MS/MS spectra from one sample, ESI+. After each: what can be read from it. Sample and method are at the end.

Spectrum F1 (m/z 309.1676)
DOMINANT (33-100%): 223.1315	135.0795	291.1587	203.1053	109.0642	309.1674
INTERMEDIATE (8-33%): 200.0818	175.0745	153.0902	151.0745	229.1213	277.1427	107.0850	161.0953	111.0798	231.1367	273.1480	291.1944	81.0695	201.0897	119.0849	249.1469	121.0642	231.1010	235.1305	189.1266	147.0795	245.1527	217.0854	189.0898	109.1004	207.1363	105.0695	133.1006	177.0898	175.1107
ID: The ion is C17H25O5+. (p = 0.99). Observed at 430 s.
Peaks:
  309.1674 precursor
  249.1469 C15H21O3+ loss of C2H4O2
  245.1527 C16H21O2+ loss of CH2O2 + H2O
  235.1305 C14H19O3+ loss of C3H6O2
  231.1367 C15H19O2+ loss of C2H6O3
  231.1010 C14H15O3+ loss of C3H10O2
  229.1213 C15H17O2+ loss of C2H8O3
  223.1315 C13H19O3+ loss of C4H6O2
  207.1363 C13H19O2+
  203.1053 C13H15O2+
  189.1266 C13H17O+
  189.0898 C12H13O2+
  177.0898 C11H13O2+
  175.1107 C12H15O+
  175.0745 C11H11O2+
  161.0953 C11H13O+
  153.0902 C9H13O2+
  151.0745 C9H11O2+
  147.0795 C10H11O+
  135.0795 C9H11O+
  133.1006 C10H13+
  121.0642 C8H9O+
  119.0849 C9H11+
  111.0798 C7H11O+
  109.1004 C8H13+
  109.0642 C7H9O+
  107.0850 C8H11+
  105.0695 C8H9+
  81.0695 C6H9+

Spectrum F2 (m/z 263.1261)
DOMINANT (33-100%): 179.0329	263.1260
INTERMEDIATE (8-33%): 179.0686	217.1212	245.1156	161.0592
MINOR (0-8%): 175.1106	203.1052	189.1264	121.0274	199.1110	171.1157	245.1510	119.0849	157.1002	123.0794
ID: The ion is C15H19O4+. (p = 1.00). Observed at 426 s.
Peaks:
  263.1260 precursor
  245.1156 C15H17O3+ loss of H2O
  217.1212 C14H17O2+ loss of CH2O2
  203.1052 C13H15O2+ loss of C2H4O2
  199.1110 C14H15O+ loss of CH2O2 + H2O
  189.1264 C13H17O+ loss of C2H2O3
  179.0686 C10H11O3+ loss of C5H8O
  179.0329 C9H7O4+ loss of C6H12
  175.1106 C12H15O+ loss of C3H4O3
  171.1157 C13H15+ loss of C2H4O4
  161.0592 C10H9O2+
  157.1002 C12H13+
  123.0794 C8H11O+
  121.0274 C7H5O2+
  119.0849 C9H11+

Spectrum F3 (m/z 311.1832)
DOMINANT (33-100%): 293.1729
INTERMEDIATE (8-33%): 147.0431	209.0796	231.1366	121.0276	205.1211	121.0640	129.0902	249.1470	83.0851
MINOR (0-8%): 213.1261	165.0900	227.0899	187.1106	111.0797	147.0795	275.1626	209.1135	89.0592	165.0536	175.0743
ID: The ion is C17H27O5+. (p = 1.00). Observed at 427 s.
Peaks:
  293.1729 C17H25O4+ loss of H2O
  275.1626 C17H23O3+ loss of 2 H2O
  249.1470 C15H21O3+ loss of C2H6O2
  231.1366 C15H19O2+ loss of C2H8O3
  227.0899 C11H15O5+ loss of C6H12
  213.1261 C15H17O+ loss of C2H10O4
  209.0796 C11H13O4+
  205.1211 C13H17O2+
  165.0900 C10H13O2+
  165.0536 C9H9O3+
  147.0795 C10H11O+
  147.0431 C9H7O2+
  129.0902 C7H13O2+
  121.0640 C8H9O+
  121.0276 C7H5O2+
  111.0797 C7H11O+
  83.0851 C6H11+

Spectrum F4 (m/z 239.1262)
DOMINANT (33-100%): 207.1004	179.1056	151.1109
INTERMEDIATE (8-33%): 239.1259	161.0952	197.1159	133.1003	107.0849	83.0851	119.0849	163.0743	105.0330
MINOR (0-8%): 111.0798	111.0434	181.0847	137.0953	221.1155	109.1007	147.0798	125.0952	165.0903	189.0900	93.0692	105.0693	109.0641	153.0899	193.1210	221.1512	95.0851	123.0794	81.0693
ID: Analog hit: Methyl jasmonate | CCC=CCC1C(=O)CCC1CC(=O)OC | [M+H]+ | delta +13.9793 | +O -H2. Ion C13H19O4+, neutral C13H18O4. Probably CH2 oxidized to a carbonyl; the site is not known. Treat the relationship as a lead only. Observed at 429 s.
Peaks:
  239.1259 precursor
  221.1155 C13H17O3+ loss of H2O
  207.1004 C12H15O3+ loss of CH4O
  193.1210 C12H17O2+ loss of CH2O2
  189.0900 C12H13O2+ loss of CH6O2
  179.1056 C11H15O2+ loss of C2H4O2
  165.0903 C10H13O2+ loss of C3H6O2
  163.0743 C10H11O2+ loss of C3H8O2
  161.0952 C11H13O+ loss of C2H6O3
  151.1109 C10H15O+ loss of C3H4O3
  147.0798 C10H11O+ loss of C3H8O3
  137.0953 C9H13O+
  133.1003 C10H13+
  123.0794 C8H11O+
  119.0849 C9H11+
  111.0798 C7H11O+
  111.0434 C6H7O2+
  109.1007 C8H13+
  109.0641 C7H9O+
  107.0849 C8H11+
  105.0693 C8H9+
  105.0330 C7H5O+
  95.0851 C7H11+
  93.0692 C7H9+
  83.0851 C6H11+
  81.0693 C6H9+

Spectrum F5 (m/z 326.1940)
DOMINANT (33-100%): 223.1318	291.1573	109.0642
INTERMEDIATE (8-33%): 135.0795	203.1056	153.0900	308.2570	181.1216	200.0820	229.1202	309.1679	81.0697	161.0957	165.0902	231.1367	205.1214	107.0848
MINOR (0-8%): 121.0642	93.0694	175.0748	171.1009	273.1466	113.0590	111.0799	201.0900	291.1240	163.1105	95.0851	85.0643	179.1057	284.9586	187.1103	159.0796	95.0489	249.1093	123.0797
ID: The ion is C17H28NO5+. (p = 0.98). Observed at 430 s.
Peaks:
  309.1679 C17H25O5+ loss of NH3
  291.1573 C17H23O4+ loss of H2O + NH3
  273.1466 C17H21O3+ loss of 2 H2O + NH3
  231.1367 C15H19O2+ loss of C2H9NO3
  229.1202 C15H17O2+ loss of C2H11NO3
  223.1318 C13H19O3+
  205.1214 C13H17O2+
  181.1216 C11H17O2+
  179.1057 C11H15O2+
  175.0748 C11H11O2+
  171.1009 C9H15O3+
  165.0902 C10H13O2+
  163.1105 C11H15O+
  161.0957 C11H13O+
  159.0796 C11H11O+
  153.0900 C9H13O2+
  135.0795 C9H11O+
  123.0797 C8H11O+
  121.0642 C8H9O+
  113.0590 C6H9O2+
  111.0799 C7H11O+
  109.0642 C7H9O+
  107.0848 C8H11+
  95.0851 C7H11+
  95.0489 C6H7O+
  93.0694 C7H9+
  85.0643 C5H9O+
  81.0697 C6H9+

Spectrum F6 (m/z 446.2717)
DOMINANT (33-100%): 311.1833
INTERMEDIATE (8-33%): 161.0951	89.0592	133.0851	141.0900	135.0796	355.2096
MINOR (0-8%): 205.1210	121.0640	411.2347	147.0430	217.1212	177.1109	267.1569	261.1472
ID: Ion C22H40NO8+, likely [M+NH4]+ of C22H36O8; structure open. (p = 0.98). Observed at 415 s.
Peaks:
  411.2347 C22H35O7+ loss of H2O + NH3
  355.2096 C19H31O6+ loss of C3H9NO2
  311.1833 C17H27O5+
  267.1569 C15H23O4+
  217.1212 C14H17O2+
  205.1210 C13H17O2+
  177.1109 C8H17O4+
  161.0951 C11H13O+
  147.0430 C9H7O2+
  141.0900 C8H13O2+
  135.0796 C9H11O+
  133.0851 C6H13O3+
  121.0640 C8H9O+
  89.0592 C4H9O2+

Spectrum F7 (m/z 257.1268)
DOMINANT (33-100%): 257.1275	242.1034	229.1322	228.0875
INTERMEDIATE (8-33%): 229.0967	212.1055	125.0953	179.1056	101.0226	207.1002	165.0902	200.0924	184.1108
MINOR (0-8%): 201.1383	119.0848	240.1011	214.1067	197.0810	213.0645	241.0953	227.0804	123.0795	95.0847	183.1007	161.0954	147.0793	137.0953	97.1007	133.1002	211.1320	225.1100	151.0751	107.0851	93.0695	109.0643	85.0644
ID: The ion is C15H17N2O2+. (p = 1.00). Observed at 422 s.
Peaks:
  257.1275 precursor
  242.1034 C14H14N2O2+•
  241.0953 C14H13N2O2+ loss of CH4
  240.1011 C15H14NO2+ loss of NH3
  229.1322 C14H17N2O+ loss of CO
  229.0967 C13H13N2O2+ loss of C2H4
  228.0875 C13H12N2O2+•
  227.0804 C13H11N2O2+ loss of C2H6
  213.0645 C12H9N2O2+ loss of C3H8
  212.1055 C14H14NO+ loss of CH3NO
  201.1383 C13H17N2+ loss of C2O2
  200.0924 C12H12N2O+•
  184.1108 C13H14N+ loss of C2H3NO2
  179.1056 C11H15O2+ loss of C4H2N2
  165.0902 C10H13O2+ loss of C5H4N2
  161.0954 C11H13O+ loss of C4H4N2O
  151.0751 C9H11O2+
  147.0793 C10H11O+
  137.0953 C9H13O+
  133.1002 C10H13+
  125.0953 C8H13O+
  123.0795 C8H11O+
  119.0848 C9H11+
  109.0643 C7H9O+
  107.0851 C8H11+
  97.1007 C7H13+
  95.0847 C7H11+
  93.0695 C7H9+
  85.0644 C5H9O+

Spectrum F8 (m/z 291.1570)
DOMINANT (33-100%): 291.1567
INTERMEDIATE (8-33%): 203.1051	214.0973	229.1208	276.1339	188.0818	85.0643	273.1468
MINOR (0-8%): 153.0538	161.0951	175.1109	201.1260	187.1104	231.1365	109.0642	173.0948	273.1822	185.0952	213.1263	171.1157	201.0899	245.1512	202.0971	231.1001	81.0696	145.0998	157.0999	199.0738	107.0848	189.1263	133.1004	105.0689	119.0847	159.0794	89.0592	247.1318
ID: The ion is C17H23O4+. (p = 0.99). Observed at 417 s.
Peaks:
  291.1567 precursor
  276.1339 C16H20O4+•
  273.1468 C17H21O3+ loss of H2O
  247.1318 C15H19O3+ loss of C2H4O
  245.1512 C16H21O2+ loss of CH2O2
  231.1365 C15H19O2+ loss of C2H4O2
  231.1001 C14H15O3+ loss of C3H8O
  229.1208 C15H17O2+ loss of C2H6O2
  214.0973 C14H14O2+•
  213.1263 C15H17O+ loss of C2H6O3
  203.1051 C13H15O2+ loss of C4H8O2
  202.0971 C13H14O2+•
  201.1260 C14H17O+ loss of C3H6O3
  201.0899 C13H13O2+ loss of C4H10O2
  189.1263 C13H17O+
  188.0818 C12H12O2+•
  187.1104 C13H15O+
  185.0952 C13H13O+
  175.1109 C12H15O+
  173.0948 C12H13O+
  171.1157 C13H15+
  161.0951 C11H13O+
  159.0794 C11H11O+
  157.0999 C12H13+
  153.0538 C8H9O3+
  145.0998 C11H13+
  133.1004 C10H13+
  119.0847 C9H11+
  109.0642 C7H9O+
  107.0848 C8H11+
  105.0689 C8H9+
  85.0643 C5H9O+
  81.0696 C6H9+

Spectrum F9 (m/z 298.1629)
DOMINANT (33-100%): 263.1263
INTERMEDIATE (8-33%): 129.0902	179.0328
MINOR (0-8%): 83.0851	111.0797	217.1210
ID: The ion is C15H24NO5+. (p = 1.00). Observed at 423 s.
Peaks:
  263.1263 C15H19O4+ loss of H2O + NH3
  217.1210 C14H17O2+ loss of CH7NO3
  129.0902 C7H13O2+
  111.0797 C7H11O+
  83.0851 C6H11+

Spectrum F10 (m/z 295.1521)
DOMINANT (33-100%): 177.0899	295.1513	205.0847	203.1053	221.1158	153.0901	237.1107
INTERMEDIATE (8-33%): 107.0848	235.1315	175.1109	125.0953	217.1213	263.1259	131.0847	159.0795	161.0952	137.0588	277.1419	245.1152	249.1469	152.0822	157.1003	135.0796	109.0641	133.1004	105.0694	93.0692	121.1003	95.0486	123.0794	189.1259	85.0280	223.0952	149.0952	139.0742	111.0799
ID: The ion is C16H23O5+. (p = 0.99). Observed at 421 s.
Peaks:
  295.1513 precursor
  277.1419 C16H21O4+ loss of H2O
  263.1259 C15H19O4+ loss of CH4O
  249.1469 C15H21O3+ loss of CH2O2
  245.1152 C15H17O3+ loss of CH6O2
  237.1107 C13H17O4+ loss of C3H6O
  235.1315 C14H19O3+ loss of C2H4O2
  223.0952 C12H15O4+ loss of C4H8O
  221.1158 C13H17O3+ loss of C3H6O2
  217.1213 C14H17O2+ loss of C2H6O3
  205.0847 C12H13O3+ loss of C4H10O2
  203.1053 C13H15O2+ loss of C3H8O3
  189.1259 C13H17O+
  177.0899 C11H13O2+
  175.1109 C12H15O+
  161.0952 C11H13O+
  159.0795 C11H11O+
  157.1003 C12H13+
  153.0901 C9H13O2+
  152.0822 C9H12O2+•
  149.0952 C10H13O+
  139.0742 C8H11O2+
  137.0588 C8H9O2+
  135.0796 C9H11O+
  133.1004 C10H13+
  131.0847 C10H11+
  125.0953 C8H13O+
  123.0794 C8H11O+
  121.1003 C9H13+
  111.0799 C7H11O+
  109.0641 C7H9O+
  107.0848 C8H11+
  105.0694 C8H9+
  95.0486 C6H7O+
  93.0692 C7H9+
  85.0280 C4H5O2+

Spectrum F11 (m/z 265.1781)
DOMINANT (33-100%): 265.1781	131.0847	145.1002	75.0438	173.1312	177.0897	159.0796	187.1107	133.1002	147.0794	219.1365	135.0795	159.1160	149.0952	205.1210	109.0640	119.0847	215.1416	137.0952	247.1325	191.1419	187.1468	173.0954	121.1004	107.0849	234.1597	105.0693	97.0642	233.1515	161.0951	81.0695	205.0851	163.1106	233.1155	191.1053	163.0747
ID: The ion is C16H25O3+. (p = 1.00). Observed at 421 s.
Peaks:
  265.1781 precursor
  234.1597 C15H22O2+•
  233.1515 C15H21O2+ loss of CH4O
  219.1365 C14H19O2+ loss of C2H6O
  215.1416 C15H19O+ loss of CH6O2
  205.1210 C13H17O2+ loss of C3H8O
  191.1419 C13H19O+ loss of C3H6O2
  191.1053 C12H15O2+ loss of C4H10O
  187.1468 C14H19+ loss of C2H6O3
  187.1107 C13H15O+ loss of C3H10O2
  177.0897 C11H13O2+ loss of C5H12O
  173.1312 C13H17+ loss of C3H8O3
  163.1106 C11H15O+
  163.0747 C10H11O2+
  161.0951 C11H13O+
  159.1160 C12H15+
  149.0952 C10H13O+
  147.0794 C10H11O+
  145.1002 C11H13+
  137.0952 C9H13O+
  135.0795 C9H11O+
  133.1002 C10H13+
  131.0847 C10H11+
  121.1004 C9H13+
  119.0847 C9H11+
  109.0640 C7H9O+
  107.0849 C8H11+
  105.0693 C8H9+
  97.0642 C6H9O+
  81.0695 C6H9+
  75.0438 C3H7O2+

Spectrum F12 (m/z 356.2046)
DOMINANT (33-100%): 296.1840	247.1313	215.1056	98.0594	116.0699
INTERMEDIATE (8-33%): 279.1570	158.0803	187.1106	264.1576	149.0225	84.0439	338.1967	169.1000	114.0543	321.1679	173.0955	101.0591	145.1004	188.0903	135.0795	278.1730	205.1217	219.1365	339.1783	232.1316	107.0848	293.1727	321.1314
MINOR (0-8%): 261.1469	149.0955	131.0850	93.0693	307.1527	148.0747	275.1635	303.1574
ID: The ion is C18H30NO6+. (p = 0.98). Observed at 431 s.
Peaks:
  339.1783 C18H27O6+ loss of NH3
  321.1679 C18H25O5+ loss of H2O + NH3
  307.1527 C17H23O5+ loss of CH7NO
  303.1574 C18H23O4+ loss of 2 H2O + NH3
  296.1840 C16H26NO4+ loss of C2H4O2
  293.1727 C17H25O4+ loss of CH5NO2
  279.1570 C16H23O4+ loss of C2H7NO2
  278.1730 C16H24NO3+ loss of C2H6O3
  264.1576 C15H22NO3+ loss of C3H8O3
  261.1469 C16H21O3+ loss of C2H9NO3
  247.1313 C15H19O3+
  219.1365 C14H19O2+
  205.1217 C13H17O2+
  188.0903 C8H14NO4+
  187.1106 C13H15O+
  173.0955 C12H13O+
  169.1000 C13H13+
  158.0803 C7H12NO3+
  149.0955 C10H13O+
  149.0225 C8H5O3+
  148.0747 C9H10NO+
  145.1004 C11H13+
  135.0795 C9H11O+
  131.0850 C10H11+
  116.0699 C5H10NO2+
  114.0543 C5H8NO2+
  107.0848 C8H11+
  101.0591 C5H9O2+
  98.0594 C5H8NO+
  93.0693 C7H9+
  84.0439 C4H6NO+

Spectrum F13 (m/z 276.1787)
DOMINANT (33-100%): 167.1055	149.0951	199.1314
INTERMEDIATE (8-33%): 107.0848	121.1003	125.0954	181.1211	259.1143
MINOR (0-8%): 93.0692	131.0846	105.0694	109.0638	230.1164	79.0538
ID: The ion is C13H26NO5+. (p = 1.00). Observed at 420 s.
Peaks:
  199.1314 C11H19O3+ loss of C2H7NO2
  181.1211 C11H17O2+ loss of C2H9NO3
  167.1055 C10H15O2+
  149.0951 C10H13O+
  131.0846 C10H11+
  125.0954 C8H13O+
  121.1003 C9H13+
  109.0638 C7H9O+
  107.0848 C8H11+
  105.0694 C8H9+
  93.0692 C7H9+
  79.0538 C6H7+

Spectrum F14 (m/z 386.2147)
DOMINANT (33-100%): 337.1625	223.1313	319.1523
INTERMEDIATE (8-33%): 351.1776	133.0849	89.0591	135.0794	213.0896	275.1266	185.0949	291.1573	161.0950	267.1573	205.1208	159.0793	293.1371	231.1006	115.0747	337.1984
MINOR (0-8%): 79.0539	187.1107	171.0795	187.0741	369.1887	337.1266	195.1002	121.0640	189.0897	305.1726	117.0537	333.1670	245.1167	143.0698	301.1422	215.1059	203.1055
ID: Ion C19H32NO7+, likely [M+NH4]+ of C19H28O7; structure open. (p = 0.95). Observed at 418 s.
Peaks:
  369.1887 C19H29O7+ loss of NH3
  351.1776 C19H27O6+ loss of H2O + NH3
  337.1625 C18H25O6+ loss of CH7NO
  333.1670 C19H25O5+ loss of 2 H2O + NH3
  319.1523 C18H23O5+ loss of CH9NO2
  305.1726 C18H25O4+ loss of CH7NO3
  301.1422 C18H21O4+ loss of CH11NO3
  293.1371 C16H21O5+ loss of C3H11NO2
  291.1573 C17H23O4+ loss of C2H9NO3
  275.1266 C16H19O4+
  267.1573 C15H23O4+
  223.1313 C13H19O3+
  205.1208 C13H17O2+
  203.1055 C13H15O2+
  195.1002 C11H15O3+
  189.0897 C12H13O2+
  187.1107 C13H15O+
  187.0741 C12H11O2+
  185.0949 C13H13O+
  171.0795 C12H11O+
  161.0950 C11H13O+
  159.0793 C11H11O+
  143.0698 C7H11O3+
  135.0794 C9H11O+
  133.0849 C6H13O3+
  121.0640 C8H9O+
  117.0537 C5H9O3+
  115.0747 C6H11O2+
  89.0591 C4H9O2+
  79.0539 C6H7+

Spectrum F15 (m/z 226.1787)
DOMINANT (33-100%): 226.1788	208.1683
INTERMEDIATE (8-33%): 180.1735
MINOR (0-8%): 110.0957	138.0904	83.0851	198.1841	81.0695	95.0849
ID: The ion is C13H24NO2+. (p = 0.99). Observed at 426 s.
Peaks:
  226.1788 precursor
  208.1683 C13H22NO+ loss of H2O
  198.1841 C12H24NO+ loss of CO
  180.1735 C12H22N+ loss of CH2O2
  138.0904 C8H12NO+ loss of C5H12O
  110.0957 C7H12N+
  95.0849 C7H11+
  83.0851 C6H11+
  81.0695 C6H9+

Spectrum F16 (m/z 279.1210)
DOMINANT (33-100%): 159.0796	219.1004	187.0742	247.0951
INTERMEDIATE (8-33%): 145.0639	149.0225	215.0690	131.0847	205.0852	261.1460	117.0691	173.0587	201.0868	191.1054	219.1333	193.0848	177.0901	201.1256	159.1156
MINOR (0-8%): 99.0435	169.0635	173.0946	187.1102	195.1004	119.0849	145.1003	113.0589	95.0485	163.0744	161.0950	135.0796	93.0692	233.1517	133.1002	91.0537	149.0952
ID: The ion is C15H19O5+. (p = 1.00). Observed at 425 s.
Peaks:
  247.0951 C14H15O4+ loss of CH4O
  219.1004 C13H15O3+ loss of C2H4O2
  215.0690 C13H11O3+ loss of C2H8O2
  205.0852 C12H13O3+ loss of C3H6O2
  201.1256 C14H17O+ loss of CH2O4
  195.1004 C11H15O3+ loss of C4H4O2
  193.0848 C11H13O3+ loss of C4H6O2
  191.1054 C12H15O2+ loss of C3H4O3
  187.1102 C13H15O+ loss of C2H4O4
  187.0742 C12H11O2+ loss of C3H8O3
  177.0901 C11H13O2+
  173.0946 C12H13O+
  173.0587 C11H9O2+
  169.0635 C12H9O+
  163.0744 C10H11O2+
  161.0950 C11H13O+
  159.1156 C12H15+
  159.0796 C11H11O+
  149.0952 C10H13O+
  149.0225 C8H5O3+
  145.1003 C11H13+
  145.0639 C10H9O+
  135.0796 C9H11O+
  133.1002 C10H13+
  131.0847 C10H11+
  119.0849 C9H11+
  117.0691 C9H9+
  113.0589 C6H9O2+
  99.0435 C5H7O2+
  95.0485 C6H7O+
  93.0692 C7H9+
  91.0537 C7H7+

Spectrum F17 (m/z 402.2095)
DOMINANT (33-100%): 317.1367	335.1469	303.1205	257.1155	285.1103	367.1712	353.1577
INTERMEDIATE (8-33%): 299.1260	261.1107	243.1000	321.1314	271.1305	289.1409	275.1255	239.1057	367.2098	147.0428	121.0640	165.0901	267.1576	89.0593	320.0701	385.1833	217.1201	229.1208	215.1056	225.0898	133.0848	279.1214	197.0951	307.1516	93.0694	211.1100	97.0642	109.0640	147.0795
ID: Ion C19H32NO8+, likely [M+NH4]+ of C19H28O8; structure open. (p = 0.99). Observed at 416 s.
Peaks:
  385.1833 C19H29O8+ loss of NH3
  353.1577 C18H25O7+ loss of CH7NO
  335.1469 C18H23O6+ loss of CH9NO2
  321.1314 C17H21O6+ loss of C2H11NO2
  317.1367 C18H21O5+ loss of CH11NO3
  307.1516 C17H23O5+ loss of C2H9NO3
  303.1205 C17H19O5+ loss of C2H13NO3
  299.1260 C18H19O4+
  289.1409 C17H21O4+
  285.1103 C17H17O4+
  275.1255 C16H19O4+
  271.1305 C17H19O3+
  267.1576 C15H23O4+
  257.1155 C16H17O3+
  239.1057 C16H15O2+
  217.1201 C14H17O2+
  215.1056 C14H15O2+
  211.1100 C15H15O+
  197.0951 C14H13O+
  165.0901 C10H13O2+
  147.0795 C10H11O+
  147.0428 C9H7O2+
  133.0848 C6H13O3+
  121.0640 C8H9O+
  109.0640 C7H9O+
  97.0642 C6H9O+
  93.0694 C7H9+
  89.0593 C4H9O2+

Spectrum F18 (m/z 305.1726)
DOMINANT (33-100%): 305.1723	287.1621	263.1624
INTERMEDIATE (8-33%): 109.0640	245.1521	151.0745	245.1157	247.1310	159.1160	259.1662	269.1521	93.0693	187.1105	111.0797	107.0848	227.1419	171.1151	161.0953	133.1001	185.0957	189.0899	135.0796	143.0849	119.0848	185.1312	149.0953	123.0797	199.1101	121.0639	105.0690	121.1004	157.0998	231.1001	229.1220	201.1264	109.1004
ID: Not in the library, but it fragments like parthenolide (C=C1C(=O)OC2C1CCC(C)=CCCC1(C)OC21) offset by +56.0262 = +C3H4O. Formula C18H24O4, [M+H]+. Treat the relationship as a lead only. Observed at 419 s.
Peaks:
  305.1723 precursor
  287.1621 C18H23O3+ loss of H2O
  269.1521 C18H21O2+ loss of 2 H2O
  247.1310 C15H19O3+ loss of C3H6O
  245.1521 C16H21O2+ loss of C2H4O2
  245.1157 C15H17O3+ loss of C3H8O
  231.1001 C14H15O3+ loss of C4H10O
  227.1419 C16H19O+ loss of C2H6O3
  201.1264 C14H17O+
  199.1101 C14H15O+
  189.0899 C12H13O2+
  187.1105 C13H15O+
  185.1312 C14H17+
  185.0957 C13H13O+
  171.1151 C13H15+
  161.0953 C11H13O+
  159.1160 C12H15+
  157.0998 C12H13+
  151.0745 C9H11O2+
  149.0953 C10H13O+
  143.0849 C11H11+
  135.0796 C9H11O+
  133.1001 C10H13+
  123.0797 C8H11O+
  121.1004 C9H13+
  121.0639 C8H9O+
  119.0848 C9H11+
  109.1004 C8H13+
  109.0640 C7H9O+
  107.0848 C8H11+
  105.0690 C8H9+
  93.0693 C7H9+

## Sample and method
Source given for the study: environmental samples
Instrument: Q Exactive
This injection: material: seawater dissolved organic matter; extract: PPL solid-phase extraction; bloom: 3; setting: BEAST 2018 mesocosm experiment
Dataset: Non-targted MS/MS of Seaspray Aerosols amd DOM from BEAST 2018 experiment
Accession: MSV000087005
